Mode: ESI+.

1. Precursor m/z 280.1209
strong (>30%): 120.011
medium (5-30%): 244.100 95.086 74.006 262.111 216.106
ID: Likely formula C11H21NO5S ([M+H]+, ion C11H22NO5S+). Likely class: Carboxylic acids and derivatives. Confidence 0.95. RT 137 s.
Peak formulas, by exact mass: 74.006 C2H4NS+; 95.086 C7H11+; 120.011 C3H6NO2S+; 216.106 C10H18NO2S+ loss of CH2O2 + H2O; 244.100 C11H18NO3S+ loss of 2 H2O; 262.111 C11H20NO4S+ loss of H2O
Possible structures for C11H21NO5S [M+H]+ (probability): CCCCCC(O)C(SCC(N)C(=O)O)C(=O)O (in silico): 0.15; something else: 0.85

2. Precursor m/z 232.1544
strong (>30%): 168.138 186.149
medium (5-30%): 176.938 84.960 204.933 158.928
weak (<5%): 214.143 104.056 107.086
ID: Ion formula C11H22NO4+; adduct and structure open. Likely class: Carboxylic acids and derivatives. Confidence 1.00. RT 139 s.
Peak formulas, by exact mass: 107.086 C8H11+; 168.138 C10H18NO+ loss of CH2O2 + H2O; 186.149 C10H20NO2+ loss of CH2O2; 214.143 C11H20NO3+ loss of H2O

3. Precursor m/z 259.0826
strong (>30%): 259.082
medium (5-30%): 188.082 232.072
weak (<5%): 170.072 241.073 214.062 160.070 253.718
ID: Likely formula C12H10N4O3 ([M+H]+, ion C12H11N4O3+). Confidence 0.97. RT 141 s.
Peak formulas, by exact mass: 170.072 C10H8N3+ loss of C2H3NO3; 188.082 C10H10N3O+ loss of C2HNO2; 214.062 C11H8N3O2+ loss of CH3NO; 232.072 C11H10N3O3+ loss of HCN; 241.073 C12H9N4O2+ loss of H2O; 259.082 precursor
Possible structures for C12H10N4O3 [M+H]+ (probability): 8-methoxy-7-methyl-1H-benzo[g]pteridine-2,4-dione, COc1cc2nc3[nH]c(=O)[nH]c(=O)c3nc2cc1C: 0.09; 11-hydroxylumichrome, Cc1cc2nc3[nH]c(=O)[nH]c(=O)c3nc2cc1CO: 0.07; something else: 0.84

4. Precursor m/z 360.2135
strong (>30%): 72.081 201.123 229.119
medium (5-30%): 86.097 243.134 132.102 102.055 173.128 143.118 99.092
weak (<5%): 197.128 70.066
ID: Likely formula C16H29N3O6 ([M+H]+, ion C16H30N3O6+). Confidence 0.99. RT 144 s.
Peak formulas, by exact mass: 70.066 C4H8N+; 72.081 C4H10N+; 86.097 C5H12N+; 99.092 C5H11N2+; 102.055 C4H8NO2+; 132.102 C6H14NO2+; 143.118 C7H15N2O+; 173.128 C8H17N2O2+; 197.128 C10H17N2O2+; 201.123 C9H17N2O3+; 229.119 C10H17N2O4+; 243.134 C11H19N2O4+

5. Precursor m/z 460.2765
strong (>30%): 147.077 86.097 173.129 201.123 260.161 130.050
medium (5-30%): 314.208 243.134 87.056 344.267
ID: Likely formula C20H37N5O7 ([M+H]+, ion C20H38N5O7+). Confidence 0.99. RT 145 s.
Peak formulas, by exact mass: 86.097 C5H12N+; 87.056 C3H7N2O+; 130.050 C5H8NO3+; 147.077 C5H11N2O3+; 173.129 C8H17N2O2+; 201.123 C9H17N2O3+; 243.134 C11H19N2O4+; 260.161 C11H22N3O4+; 314.208 C15H28N3O4+

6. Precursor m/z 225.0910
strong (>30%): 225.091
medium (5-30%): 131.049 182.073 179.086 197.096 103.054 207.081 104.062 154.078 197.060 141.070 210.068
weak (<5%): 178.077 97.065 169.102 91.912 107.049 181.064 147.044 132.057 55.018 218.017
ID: Ion formula C15H13O2+; adduct and structure open. Confidence 1.00. RT 148 s.
Peak formulas, by exact mass: 55.018 C3H3O+; 103.054 C8H7+; 104.062 C8H8+•; 107.049 C7H7O+; 131.049 C9H7O+ loss of C6H6O; 141.070 C11H9+ loss of C4H4O2; 147.044 C9H7O2+ loss of C6H6; 154.078 C12H10+•; 169.102 C13H13+ loss of C2O2; 178.077 C14H10+•; 179.086 C14H11+ loss of CH2O2; 181.064 C13H9O+ loss of C2H4O; 182.073 C13H10O+•; 197.060 C13H9O2+ loss of C2H4; 197.096 C14H13O+ loss of CO; 207.081 C15H11O+ loss of H2O; 210.068 C14H10O2+•; 225.091 precursor

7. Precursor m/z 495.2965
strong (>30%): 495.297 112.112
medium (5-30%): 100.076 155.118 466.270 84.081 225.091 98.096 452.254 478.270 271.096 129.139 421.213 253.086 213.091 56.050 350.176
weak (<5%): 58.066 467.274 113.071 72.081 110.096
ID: Likely formula C28H38N4O4 ([M+H]+, ion C28H39N4O4+). Likely class: Macrolactams. Confidence 0.98. RT 148 s.
Peak formulas, by exact mass: 56.050 C3H6N+; 58.066 C3H8N+; 72.081 C4H10N+; 84.081 C5H10N+; 98.096 C6H12N+; 100.076 C5H10NO+; 110.096 C7H12N+; 112.112 C7H14N+; 113.071 C5H9N2O+; 129.139 C7H17N2+; 155.118 C8H15N2O+; 213.091 C14H13O2+; 225.091 C15H13O2+; 253.086 C16H13O3+; 271.096 C16H15O4+; 350.176 C22H24NO3+; 421.213 C25H29N2O4+ loss of C3H10N2; 452.254 C26H34N3O4+ loss of C2H5N; 466.270 C27H36N3O4+ loss of CH3N; 478.270 C28H36N3O4+ loss of NH3; 495.297 precursor
Possible structures for C28H38N4O4 [M+H]+ (probability): O=C1CC2NCCCNCCCCN(CCCN1)C(=O)CCc1ccc(O)c(c1)Oc1ccc2cc1 (in silico): 0.18; something else: 0.82

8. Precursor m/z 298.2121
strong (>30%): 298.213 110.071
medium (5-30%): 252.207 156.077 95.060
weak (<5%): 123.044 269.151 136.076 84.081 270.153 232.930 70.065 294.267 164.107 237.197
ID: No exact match. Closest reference: a known compound, CCCCCCCCC(=O)NC(Cc1c[nH]cn1)C(=O)O ([M+H]+ 296.1969), shifted by +2.0157 (+H2). (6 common, 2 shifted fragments) Formula C15H27N3O3, [M+H]+. The scaffold is a hypothesis. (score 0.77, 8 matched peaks). RT 150 s.
Peak formulas, by exact mass: 70.065 C4H8N+; 84.081 C5H10N+; 95.060 C5H7N2+; 110.071 C5H8N3+; 136.076 C8H10NO+; 156.077 C6H10N3O2+; 237.197 C14H25N2O+ loss of CH3NO2; 252.207 C14H26N3O+ loss of CH2O2; 298.213 precursor

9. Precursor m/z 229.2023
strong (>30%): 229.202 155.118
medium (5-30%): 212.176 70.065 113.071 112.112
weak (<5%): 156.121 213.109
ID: Likely formula C11H24N4O ([M+H]+, ion C11H25N4O+). Confidence 0.91. RT 150 s.
Peak formulas, by exact mass: 70.065 C4H8N+; 112.112 C7H14N+; 113.071 C5H9N2O+; 155.118 C8H15N2O+ loss of C3H10N2; 212.176 C11H22N3O+ loss of NH3; 229.202 precursor
Possible structures for C11H24N4O [M+H]+ (probability): NCCCNCCCCN1CCCNC1=O (in silico): 0.15; N-(3-aminopropyl)-N'-(3-isocyanatopropyl)butane-1,4-diamine, NCCCNCCCCNCCCN=C=O: 0.03; something else: 0.82

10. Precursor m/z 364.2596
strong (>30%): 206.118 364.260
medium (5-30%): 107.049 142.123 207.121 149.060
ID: Likely formula C20H33N3O3 ([M+H]+, ion C20H34N3O3+). Confidence 0.80. RT 152 s.
Peak formulas, by exact mass: 107.049 C7H7O+; 142.123 C8H16NO+; 149.060 C9H9O2+; 206.118 C12H16NO2+; 364.260 precursor
Possible structures for C20H33N3O3 [M+H]+ (probability): CCCC(=O)NCCCCNCCCNC(=O)CCc1ccc(O)cc1 (in silico): 0.17; something else: 0.83

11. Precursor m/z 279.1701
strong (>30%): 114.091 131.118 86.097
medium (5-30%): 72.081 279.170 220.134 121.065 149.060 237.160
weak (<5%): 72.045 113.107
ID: Likely formula C15H22N2O3 ([M+H]+, ion C15H23N2O3+). Likely class: Phenols. Confidence 0.98. RT 153 s.
Peak formulas, by exact mass: 72.045 C3H6NO+; 72.081 C4H10N+; 86.097 C5H12N+; 113.107 C6H13N2+; 114.091 C6H12NO+; 121.065 C8H9O+; 131.118 C6H15N2O+; 149.060 C9H9O2+; 220.134 C13H18NO2+ loss of C2H5NO; 237.160 C13H21N2O2+ loss of C2H2O; 279.170 precursor
Possible structures for C15H22N2O3 [M+H]+ (probability): CC(=O)NCCCCNC(=O)CCc1ccccc1O (in silico): 0.13; CC(=O)NCCCCNC(=O)CCc1ccc(O)cc1 (in silico): 0.03; something else: 0.84

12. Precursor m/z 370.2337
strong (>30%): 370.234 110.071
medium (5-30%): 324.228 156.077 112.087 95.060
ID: Best ion formula, uncertain: C18H32N3O5+. Likely class: Carboxylic acids and derivatives. Confidence 0.84. RT 153 s.
Peak formulas, by exact mass: 95.060 C5H7N2+; 110.071 C5H8N3+; 112.087 C5H10N3+; 156.077 C6H10N3O2+; 324.228 C17H30N3O3+ loss of CH2O2; 370.234 precursor

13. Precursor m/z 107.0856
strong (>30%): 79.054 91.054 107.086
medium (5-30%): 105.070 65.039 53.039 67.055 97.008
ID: Ion formula C8H11+; adduct and structure open. Confidence 1.00. RT 154 s.
Peak formulas, by exact mass: 53.039 C4H5+ loss of C4H6; 65.039 C5H5+ loss of C3H6; 67.055 C5H7+ loss of C3H4; 79.054 C6H7+ loss of C2H4; 91.054 C7H7+ loss of CH4; 107.086 precursor

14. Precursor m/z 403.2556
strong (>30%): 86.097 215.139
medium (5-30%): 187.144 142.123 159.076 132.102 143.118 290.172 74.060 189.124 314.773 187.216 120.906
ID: Likely formula C18H34N4O6 ([M+H]+, ion C18H35N4O6+). Likely class: Polypeptides. Confidence 0.97. RT 154 s.
Peak formulas, by exact mass: 74.060 C3H8NO+; 86.097 C5H12N+; 132.102 C6H14NO2+; 142.123 C8H16NO+; 143.118 C7H15N2O+; 159.076 C6H11N2O3+; 187.144 C9H19N2O2+; 189.124 C8H17N2O3+; 215.139 C10H19N2O3+; 290.172 C12H24N3O5+

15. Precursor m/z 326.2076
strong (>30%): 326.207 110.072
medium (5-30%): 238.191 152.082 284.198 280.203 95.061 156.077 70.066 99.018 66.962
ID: Likely formula C16H27N3O4 ([M+H]+, ion C16H28N3O4+). Confidence 0.76. RT 154 s.
Peak formulas, by exact mass: 70.066 C4H8N+; 95.061 C5H7N2+; 110.072 C5H8N3+; 152.082 C7H10N3O+; 156.077 C6H10N3O2+; 238.191 C13H24N3O+ loss of C3H4O3; 280.203 C15H26N3O2+ loss of CH2O2; 284.198 C14H26N3O3+ loss of C2H2O; 326.207 precursor

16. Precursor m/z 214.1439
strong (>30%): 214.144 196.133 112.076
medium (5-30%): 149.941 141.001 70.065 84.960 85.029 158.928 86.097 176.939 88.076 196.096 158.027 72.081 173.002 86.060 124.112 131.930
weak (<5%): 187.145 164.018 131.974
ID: Ion formula C11H20NO3+; adduct and structure open. Confidence 0.99. RT 156 s.
Peak formulas, by exact mass: 70.065 C4H8N+; 72.081 C4H10N+; 85.029 C4H5O2+; 86.060 C4H8NO+; 86.097 C5H12N+; 88.076 C4H10NO+; 112.076 C6H10NO+; 124.112 C8H14N+ loss of C3H6O3; 196.133 C11H18NO2+ loss of H2O; 214.144 precursor

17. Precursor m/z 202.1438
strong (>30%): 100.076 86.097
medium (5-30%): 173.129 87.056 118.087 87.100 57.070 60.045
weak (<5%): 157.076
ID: Likely formula C10H19NO3 ([M+H]+, ion C10H20NO3+). Confidence 0.95. RT 157 s.
Peak formulas, by exact mass: 57.070 C4H9+; 60.045 C2H6NO+; 86.097 C5H12N+; 100.076 C5H10NO+; 118.087 C5H12NO2+ loss of C5H8O
Possible structures for C10H19NO3 [M+H]+ (probability): 5-(pentanoylamino)pentanoic acid, CCCCC(=O)NCCCCC(=O)O (in silico): 0.18; something else: 0.82

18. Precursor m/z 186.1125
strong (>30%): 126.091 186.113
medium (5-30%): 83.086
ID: Ion formula C9H16NO3+; adduct and structure open. Confidence 0.99. RT 159 s.
Peak formulas, by exact mass: 83.086 C6H11+; 126.091 C7H12NO+ loss of C2H4O2; 186.113 precursor

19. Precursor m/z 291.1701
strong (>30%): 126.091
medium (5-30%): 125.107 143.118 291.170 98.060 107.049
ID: Likely formula C16H22N2O3 ([M+H]+, ion C16H23N2O3+). Confidence 0.95. RT 160 s.
Peak formulas, by exact mass: 98.060 C5H8NO+; 107.049 C7H7O+; 125.107 C7H13N2+; 126.091 C7H12NO+; 143.118 C7H15N2O+; 291.170 precursor
Possible structures for C16H22N2O3 [M+H]+ (probability): O=C(CCc1ccc(O)cc1)NCCCN1CCCC1=O (in silico): 0.21; something else: 0.79

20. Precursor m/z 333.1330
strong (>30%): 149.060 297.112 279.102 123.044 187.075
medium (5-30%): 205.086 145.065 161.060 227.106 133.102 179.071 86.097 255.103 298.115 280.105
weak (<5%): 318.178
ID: Ion formula C18H21O6+; adduct and structure open. Confidence 1.00. RT 161 s.
Peak formulas, by exact mass: 123.044 C7H7O2+; 133.102 C10H13+; 145.065 C10H9O+; 149.060 C9H9O2+; 161.060 C10H9O2+; 179.071 C10H11O3+; 205.086 C12H13O3+; 255.103 C16H15O3+ loss of C2H6O3; 279.102 C18H15O3+ loss of 3 H2O; 297.112 C18H17O4+ loss of 2 H2O

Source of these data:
Organism: Rattus norvegicus
MS platform: Q Exactive
Preparation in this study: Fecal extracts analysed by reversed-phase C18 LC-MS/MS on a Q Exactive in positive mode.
Treatment: prebiotic diet
Setting: normal light-dark cycle
Material: feces
Title: ONR Primary - Rat - fecal
Tags: ONR, Stool, metabolomics, sleep, GNPS
Repository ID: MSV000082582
